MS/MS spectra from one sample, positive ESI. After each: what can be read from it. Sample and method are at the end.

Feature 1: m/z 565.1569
- (409.093 100) <C15H21O13+ loss of C11H8O>
- (427.103 89) <C22H19O9+ loss of C4H10O5>
- (325.071 64) <C18H13O6+>
- (337.072 62) <C19H13O6+>
- (379.081 61)
- (511.125 61) <C26H23O11+ loss of 3 H2O>
- (391.082 59)
- (295.060 52) <C17H11O5+>
- (529.136 51) <C26H25O12+ loss of 2 H2O>
- (307.062 35) <C18H11O5+>
-> Isoschaftoside, O=c1cc(-c2ccc(O)cc2)oc2c(C3OC(CO)C(O)C(O)C3O)c(O)c(C3OCC(O)C(O)C3O)c(O)c12 or a close isomer (C26H28O14, [M+H]+). Class: Flavonoids. Eluted at 2.0 min.
Possible structures for C26H28O14 [M+H]+ (probability): Schaftoside, O=c1cc(-c2ccc(O)cc2)oc2c(C3OCC(O)C(O)C3O)c(O)c(C3OC(CO)C(O)C(O)C3O)c(O)c12, p=30%; Isoschaftoside, O=c1cc(-c2ccc(O)cc2)oc2c(C3OC(CO)C(O)C(O)C3O)c(O)c(C3OCC(O)C(O)C3O)c(O)c12, p=29%; Apigenin 6-C-glucoside 8-C-arabinoside, O=c1cc(-c2ccc(O)cc2)oc2c(C3OC(CO)C(O)C3O)c(O)c(C3OC(CO)C(O)C(O)C3O)c(O)c12, p=6%; O=c1cc(-c2ccc(O)cc2)oc2c(C3OC(CO)C(O)C(O)C3O)c(O)c(C3OC(CO)C(O)C3O)c(O)c12, p=4%; other, p=31%

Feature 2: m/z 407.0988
- (257.045 100) <C14H9O5+ loss of C5H10O5>
- (287.056 66) <C15H11O6+ loss of C4H8O4>
- (241.050 34) <C14H9O4+ loss of C5H10O6>
- (258.050 24)
- (283.062 22) <C16H11O5+ loss of C3H8O5>
- (311.055 21) <C17H11O6+ loss of C2H8O4>
- (353.066 20) <C19H13O7+ loss of 3 H2O>
- (269.046 18) <C15H9O5+ loss of C4H10O5>
- (323.057 18) <C18H11O6+ loss of CH8O4>
- (335.055 14) <C19H11O6+ loss of H8O4>
-> Likely formula C19H18O10 ([M+H]+, ion C19H19O10+). Eluted at 2.1 min.

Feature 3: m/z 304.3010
- (304.301 100) <C21H38N+ (precursor)>
- (91.054 94) <C7H7+>
- (212.238 34) <C14H30N+ loss of C7H8>
- (213.239 7)
- (92.059 3)
- (213.205 2)
- (147.002 2)
-> Benzododecinium, CCCCCCCCCCCC[N+](C)(C)Cc1ccccc1 or a close isomer (C21H38N, [M]+). Eluted at 3.7 min.
Possible structures for C21H38N [M]+ (probability): Benzododecinium, CCCCCCCCCCCC[N+](C)(C)Cc1ccccc1, p=93%; other, p=7%

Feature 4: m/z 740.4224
- (645.366 100) <C36H53O10+ loss of C2H9NO3>
- (483.314 52)
- (627.353 52) <C36H51O9+ loss of C2H11NO4>
- (465.301 40) <C23H45O9+>
- (501.325 37)
- (609.348 33)
- (149.096 30) <C10H13O+>
- (113.097 27) <C7H13O+>
- (646.370 24)
- (484.314 21) <C22H46NO10+>
-> Ion formula C38H62NO13+; adduct and structure open. Eluted at 2.7 min.

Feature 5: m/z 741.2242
- (337.071 100) <C19H13O6+>
- (577.161 92)
- (325.069 76)
- (379.083 66)
- (355.085 62)
- (723.220 58) <C33H39O18+ loss of H2O>
- (457.116 55)
- (741.235 50)
- (603.172 50)
- (421.098 42) <C16H21O13+>
-> Likely formula C33H40O19 ([M+H]+, ion C33H41O19+). Eluted at 1.9 min.
Possible structures for C33H40O19 [M+H]+ (probability): CC1OC(OC2C(c3c(O)c(C4OC(CO)C(O)C(O)C4O)c4oc(-c5ccc(O)cc5)cc(=O)c4c3O)OC(CO)C(O)C2O)C(O)C(O)C1O, p=20%; CC1OC(OC2C(c3c(O)c(C4OC(CO)C(O)C(O)C4O)c(O)c4c(=O)cc(-c5ccc(O)cc5)oc34)OC(CO)C(O)C2O)C(O)C(O)C1O (in silico), p=3%; other, p=77%

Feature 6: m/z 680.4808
- (495.267 100) <C30H40O4P+ loss of C12H27N>
- (663.460 89) <C42H64O4P+ loss of NH3>
- (439.205 44) <C26H32O4P+>
- (607.396 42) <C38H56O4P+ loss of C4H11N>
- (383.149 35)
- (551.333 32) <C34H48O4P+ loss of C8H19N>
- (496.267 26) <C29H39NO4P+ loss of C13H28>
- (664.457 24) <C41H63NO4P+ loss of CH4>
- (608.396 14)
- (552.338 13)
-> Ion formula C42H67NO4P+; adduct and structure open. Eluted at 6.9 min.

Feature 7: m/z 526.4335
- (327.202 100) <C14H31O8+ loss of C13H29N>
- (133.085 64)
- (89.060 49)
- (221.135 11)
- (107.068 9)
- (328.198 6) <C13H30NO8+ loss of C14H30>
- (177.117 6)
- (121.016 6)
- (134.089 6)
- (286.985 5)
-> Likely formula C27H56O8 ([M+NH4]+, ion C27H60NO8+). Class: Organooxygen compounds. Eluted at 4.4 min.
Possible structures for C27H56O8 [M+NH4]+ (probability): CCCCCCCCCCCCCOCCOCCOCCOCCOCCOCCOCCO, p=19%; CCCCCCCCCCCC(C)OCCOCCOCCOCCOCCOCCOCCO (in silico), p=10%; other, p=71%

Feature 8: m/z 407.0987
- (257.045 100) <C14H9O5+ loss of C5H10O5>
- (287.056 75) <C15H11O6+ loss of C4H8O4>
- (241.048 31) <C14H9O4+ loss of C5H10O6>
- (311.055 27) <C17H11O6+ loss of C2H8O4>
- (323.055 23) <C18H11O6+ loss of CH8O4>
- (283.061 23) <C16H11O5+ loss of C3H8O5>
- (269.045 23) <C15H9O5+ loss of C4H10O5>
- (258.050 22)
- (353.068 17) <C19H13O7+ loss of 3 H2O>
- (371.079 13) <C19H15O8+ loss of 2 H2O>
-> Likely formula C19H18O10 ([M+H]+, ion C19H19O10+). Eluted at 2.0 min.

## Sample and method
Mass spectrometer: Maxis II HD Bruker q-TOF
Study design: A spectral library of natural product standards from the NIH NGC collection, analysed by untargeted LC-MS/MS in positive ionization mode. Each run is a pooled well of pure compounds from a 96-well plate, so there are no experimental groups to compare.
Run details: material: 3-chloro-2-hydroxy-6-(4-hydroxy-2-methoxy-6-methoxycarbonylphenoxy)-4-methylbenzoic acid; run type: standard
Project: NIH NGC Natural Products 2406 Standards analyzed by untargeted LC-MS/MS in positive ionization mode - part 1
Tags: Natural Products, NIH, Standards, Spectral libraries, Pure compounds
MassIVE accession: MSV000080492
